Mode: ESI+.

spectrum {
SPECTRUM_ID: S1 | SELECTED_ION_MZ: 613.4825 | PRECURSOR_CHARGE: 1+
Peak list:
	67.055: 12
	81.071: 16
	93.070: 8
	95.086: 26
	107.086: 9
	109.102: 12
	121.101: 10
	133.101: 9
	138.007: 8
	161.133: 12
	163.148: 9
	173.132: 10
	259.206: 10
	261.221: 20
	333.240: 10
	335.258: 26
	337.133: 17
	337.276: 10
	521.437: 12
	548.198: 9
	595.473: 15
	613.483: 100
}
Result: Ion formula C39H65O5+; adduct and structure open. tR 6.7 min.
Peaks:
- 613.483: precursor
- 595.473: C39H63O4+ loss of H2O
- 521.437: C36H57O2+ loss of C3H8O3
- 337.276: C21H37O3+
- 335.258: C21H35O3+
- 261.221: C18H29O+
- 259.206: C18H27O+
- 173.132: C13H17+
- 163.148: C12H19+
- 161.133: C12H17+
- 133.101: C10H13+
- 121.101: C9H13+
- 109.102: C8H13+
- 107.086: C8H11+
- 95.086: C7H11+
- 93.070: C7H9+
- 81.071: C6H9+
- 67.055: C5H7+

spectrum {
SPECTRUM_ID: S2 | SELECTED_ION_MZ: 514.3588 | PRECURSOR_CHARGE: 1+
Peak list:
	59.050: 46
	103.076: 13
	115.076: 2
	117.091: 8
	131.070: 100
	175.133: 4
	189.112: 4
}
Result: Likely formula C24H48O10 ([M+NH4]+, ion C24H52NO10+). tR 6.7 min.
Ranked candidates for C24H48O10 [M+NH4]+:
- CC(O)COC(C)COC(C)COC(C)COC(C)COC(C)COC(C)COC(C)C(=O)O (in silico) 0.16
- CC(O)COC(C)COC(C)COC(C)C(=O)OC(C)COC(C)COC(C)COC(C)CO 0.08
- CC(O)COC(C)COC(C)COC(C)COC(C)COC(C)COC(C)COCCC(=O)O 0.04
- none of these 0.72
Peaks:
- 131.070: C6H11O3+
- 117.091: C6H13O2+
- 103.076: C5H11O2+
- 59.050: C3H7O+

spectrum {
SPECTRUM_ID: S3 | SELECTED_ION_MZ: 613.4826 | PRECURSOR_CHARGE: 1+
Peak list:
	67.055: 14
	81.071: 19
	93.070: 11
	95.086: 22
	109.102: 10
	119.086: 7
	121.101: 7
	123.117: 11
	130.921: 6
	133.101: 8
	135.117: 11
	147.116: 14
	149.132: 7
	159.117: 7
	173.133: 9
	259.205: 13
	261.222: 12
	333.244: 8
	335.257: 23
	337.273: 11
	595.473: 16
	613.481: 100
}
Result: Ion formula C39H65O5+; adduct and structure open. tR 6.8 min.
Peaks:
- 613.481: precursor
- 595.473: C39H63O4+ loss of H2O
- 337.273: C21H37O3+
- 335.257: C21H35O3+
- 333.244: C21H33O3+
- 261.222: C18H29O+
- 259.205: C18H27O+
- 173.133: C13H17+
- 159.117: C12H15+
- 149.132: C11H17+
- 147.116: C11H15+
- 135.117: C10H15+
- 133.101: C10H13+
- 123.117: C9H15+
- 121.101: C9H13+
- 119.086: C9H11+
- 109.102: C8H13+
- 95.086: C7H11+
- 93.070: C7H9+
- 81.071: C6H9+
- 67.055: C5H7+

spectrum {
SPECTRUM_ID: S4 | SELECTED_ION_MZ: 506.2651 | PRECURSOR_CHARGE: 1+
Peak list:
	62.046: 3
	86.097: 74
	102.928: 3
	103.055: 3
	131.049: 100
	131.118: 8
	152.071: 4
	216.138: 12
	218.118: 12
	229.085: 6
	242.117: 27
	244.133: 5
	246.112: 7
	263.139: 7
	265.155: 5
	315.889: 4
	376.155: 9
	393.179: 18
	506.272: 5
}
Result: Likely formula C29H35N3O5 ([M+H]+, ion C29H36N3O5+). tR 6.4 min.
Peaks:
- 393.179: C23H25N2O4+
- 376.155: C23H22NO4+
- 265.155: C14H21N2O3+
- 263.139: C14H19N2O3+
- 246.112: C14H16NO3+
- 244.133: C15H18NO2+
- 242.117: C15H16NO2+
- 218.118: C13H16NO2+
- 216.138: C14H18NO+
- 152.071: C8H10NO2+
- 131.118: C6H15N2O+
- 131.049: C9H7O+
- 86.097: C5H12N+

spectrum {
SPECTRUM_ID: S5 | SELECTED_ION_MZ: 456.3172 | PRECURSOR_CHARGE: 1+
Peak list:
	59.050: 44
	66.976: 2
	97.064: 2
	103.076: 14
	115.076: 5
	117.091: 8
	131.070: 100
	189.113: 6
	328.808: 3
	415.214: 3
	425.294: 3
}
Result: Likely formula C21H42O9 ([M+NH4]+, ion C21H46NO9+). tR 6.3 min.
Ranked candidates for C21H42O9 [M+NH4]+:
- CC(O)COC(C)COC(C)COC(C)COC(C)COC(C)COC(C)C(=O)O (in silico) 0.15
- CC(O)COC(C)COC(C)COC(C)COC(C)COC(C)COCCC(=O)O 0.05
- none of these 0.80
Peaks:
- 189.113: C9H17O4+
- 131.070: C6H11O3+
- 117.091: C6H13O2+
- 115.076: C6H11O2+
- 103.076: C5H11O2+
- 59.050: C3H7O+

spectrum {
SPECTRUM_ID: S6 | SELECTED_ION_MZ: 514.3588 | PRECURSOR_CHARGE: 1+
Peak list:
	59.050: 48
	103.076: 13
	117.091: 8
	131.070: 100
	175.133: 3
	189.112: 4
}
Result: Likely formula C24H48O10 ([M+NH4]+, ion C24H52NO10+). tR 6.7 min.
Ranked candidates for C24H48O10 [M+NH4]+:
- CC(O)COC(C)COC(C)COC(C)COC(C)COC(C)COC(C)COC(C)C(=O)O (in silico) 0.16
- CC(O)COC(C)COC(C)COC(C)C(=O)OC(C)COC(C)COC(C)COC(C)CO 0.08
- CC(O)COC(C)COC(C)COC(C)COC(C)COC(C)COC(C)COCCC(=O)O 0.04
- none of these 0.72
Peaks:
- 189.112: C9H17O4+
- 131.070: C6H11O3+
- 117.091: C6H13O2+
- 103.076: C5H11O2+
- 59.050: C3H7O+

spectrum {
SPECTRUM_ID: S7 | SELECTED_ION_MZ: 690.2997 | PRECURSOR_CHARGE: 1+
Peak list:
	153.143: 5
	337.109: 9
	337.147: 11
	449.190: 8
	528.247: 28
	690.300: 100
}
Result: Unassigned. tR 6.4 min.

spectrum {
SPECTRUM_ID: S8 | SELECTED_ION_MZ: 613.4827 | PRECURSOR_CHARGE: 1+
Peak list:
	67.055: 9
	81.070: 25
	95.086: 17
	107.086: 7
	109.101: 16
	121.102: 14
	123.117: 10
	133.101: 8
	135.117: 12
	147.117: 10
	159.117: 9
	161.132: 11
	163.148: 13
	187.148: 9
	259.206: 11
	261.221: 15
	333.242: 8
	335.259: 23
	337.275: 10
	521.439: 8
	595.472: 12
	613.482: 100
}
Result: Ion formula C39H65O5+; adduct and structure open. tR 6.8 min.
Peaks:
- 613.482: precursor
- 595.472: C39H63O4+ loss of H2O
- 337.275: C21H37O3+
- 335.259: C21H35O3+
- 333.242: C21H33O3+
- 261.221: C18H29O+
- 259.206: C18H27O+
- 187.148: C14H19+
- 163.148: C12H19+
- 161.132: C12H17+
- 159.117: C12H15+
- 147.117: C11H15+
- 135.117: C10H15+
- 133.101: C10H13+
- 123.117: C9H15+
- 121.102: C9H13+
- 109.101: C8H13+
- 107.086: C8H11+
- 95.086: C7H11+
- 81.070: C6H9+
- 67.055: C5H7+

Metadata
Sample origin: Encephalartos altensteinii
Acquired on: Orbitrap Fusion
This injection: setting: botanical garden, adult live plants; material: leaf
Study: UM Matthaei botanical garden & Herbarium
Keywords: Plant peptides
